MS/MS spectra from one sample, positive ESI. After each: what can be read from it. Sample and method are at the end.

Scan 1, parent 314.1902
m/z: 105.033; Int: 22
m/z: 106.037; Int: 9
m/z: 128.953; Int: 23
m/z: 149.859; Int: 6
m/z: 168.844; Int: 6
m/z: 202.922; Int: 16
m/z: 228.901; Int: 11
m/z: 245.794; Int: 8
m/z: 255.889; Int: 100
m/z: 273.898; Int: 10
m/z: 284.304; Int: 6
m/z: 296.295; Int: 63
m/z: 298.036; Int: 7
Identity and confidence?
Not annotated. Retention 922 s.

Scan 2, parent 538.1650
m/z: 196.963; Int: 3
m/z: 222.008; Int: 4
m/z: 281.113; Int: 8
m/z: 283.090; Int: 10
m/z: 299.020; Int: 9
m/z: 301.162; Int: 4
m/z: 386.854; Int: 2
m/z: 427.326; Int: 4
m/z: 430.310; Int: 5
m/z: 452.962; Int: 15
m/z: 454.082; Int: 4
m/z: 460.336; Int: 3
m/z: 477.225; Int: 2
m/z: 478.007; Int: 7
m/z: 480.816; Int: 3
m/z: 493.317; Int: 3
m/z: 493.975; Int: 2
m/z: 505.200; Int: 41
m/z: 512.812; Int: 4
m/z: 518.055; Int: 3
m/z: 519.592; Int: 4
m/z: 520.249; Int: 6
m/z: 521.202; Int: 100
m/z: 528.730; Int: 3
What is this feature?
Unknown. Retention 96 s.

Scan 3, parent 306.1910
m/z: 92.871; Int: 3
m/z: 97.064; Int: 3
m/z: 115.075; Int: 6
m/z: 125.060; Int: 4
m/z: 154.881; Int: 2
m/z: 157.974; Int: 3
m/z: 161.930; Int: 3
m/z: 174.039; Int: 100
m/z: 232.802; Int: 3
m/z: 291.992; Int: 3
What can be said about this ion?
No annotation. Retention 178 s.

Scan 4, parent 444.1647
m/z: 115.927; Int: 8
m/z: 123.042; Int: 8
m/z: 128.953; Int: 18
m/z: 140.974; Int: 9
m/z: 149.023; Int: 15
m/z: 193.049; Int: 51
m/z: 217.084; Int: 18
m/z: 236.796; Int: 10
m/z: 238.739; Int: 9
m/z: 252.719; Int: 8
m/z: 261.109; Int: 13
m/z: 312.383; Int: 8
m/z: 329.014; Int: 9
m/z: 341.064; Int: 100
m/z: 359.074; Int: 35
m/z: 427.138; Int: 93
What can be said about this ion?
Likely formula C23H22O8 ([M+NH4]+, ion C23H26NO8+). Retention 683 s.
Ranked candidates for C23H22O8 [M+NH4]+: O=C1OCCCCCOC(=O)c2ccc(cc2)C(=O)OCCOC(=O)c2ccc1cc2 (in silico) (10%); CC1(C)COC(=O)c2ccc(cc2)C(=O)OCCOC(=O)c2ccc(cc2)C(=O)OC1 (in silico) (7%); none of these (83%)
Annotated peaks: 149.023 C8H5O3+; 193.049 C10H9O4+; 341.064 C18H13O7+ loss of C5H13NO; 359.074 C18H15O8+ loss of C5H11N; 427.138 C23H23O8+ loss of NH3

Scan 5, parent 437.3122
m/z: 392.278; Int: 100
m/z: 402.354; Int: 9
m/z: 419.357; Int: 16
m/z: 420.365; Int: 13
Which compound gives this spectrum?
Not annotated. Retention 797 s.

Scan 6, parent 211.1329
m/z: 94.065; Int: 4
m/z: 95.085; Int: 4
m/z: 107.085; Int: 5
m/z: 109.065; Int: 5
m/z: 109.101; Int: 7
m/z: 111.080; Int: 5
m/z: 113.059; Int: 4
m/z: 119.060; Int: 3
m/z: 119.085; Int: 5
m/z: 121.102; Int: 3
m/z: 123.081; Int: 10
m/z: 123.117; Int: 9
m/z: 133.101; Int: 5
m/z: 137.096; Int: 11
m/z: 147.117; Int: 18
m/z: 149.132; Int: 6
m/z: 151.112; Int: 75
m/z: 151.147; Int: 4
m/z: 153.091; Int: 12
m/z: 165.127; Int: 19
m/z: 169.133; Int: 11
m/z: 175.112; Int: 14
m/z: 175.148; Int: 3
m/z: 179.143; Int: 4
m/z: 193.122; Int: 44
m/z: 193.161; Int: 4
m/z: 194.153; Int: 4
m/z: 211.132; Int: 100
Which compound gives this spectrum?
Likely formula C12H18O3 ([M+H]+, ion C12H19O3+). Retention 331 s.
Annotated peaks: 95.085 C7H11+ loss of C5H8O3; 107.085 C8H11+ loss of C4H8O3; 109.065 C7H9O+ loss of C5H10O2; 109.101 C8H13+ loss of C4H6O3; 111.080 C7H11O+ loss of C5H8O2; 113.059 C6H9O2+ loss of C6H10O; 119.085 C9H11+ loss of C3H8O3; 121.102 C9H13+ loss of C3H6O3; 123.081 C8H11O+ loss of C4H8O2; 123.117 C9H15+ loss of C3H4O3; 133.101 C10H13+ loss of C2H6O3; 137.096 C9H13O+ loss of C3H6O2; 147.117 C11H15+ loss of CH2O2 + H2O; 149.132 C11H17+ loss of CH2O3; 151.112 C10H15O+ loss of C2H4O2; 153.091 C9H13O2+ loss of C3H6O; 165.127 C11H17O+ loss of CH2O2; 175.112 C12H15O+ loss of 2 H2O; 193.122 C12H17O2+ loss of H2O; 211.132 C12H19O3+ (precursor)

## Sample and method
Source: Homo sapiens
Instrument: LTQ Orbitrap Velos
Study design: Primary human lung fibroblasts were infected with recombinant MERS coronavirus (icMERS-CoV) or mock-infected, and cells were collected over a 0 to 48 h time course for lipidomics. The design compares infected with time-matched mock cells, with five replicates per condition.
Sample: method: lipidomics LC-MS/MS, positive mode, HSS T3, LTQ Orbitrap Velos; time: 48 h; treatment: icMERS-CoV infection; material: primary lung fibroblasts
Data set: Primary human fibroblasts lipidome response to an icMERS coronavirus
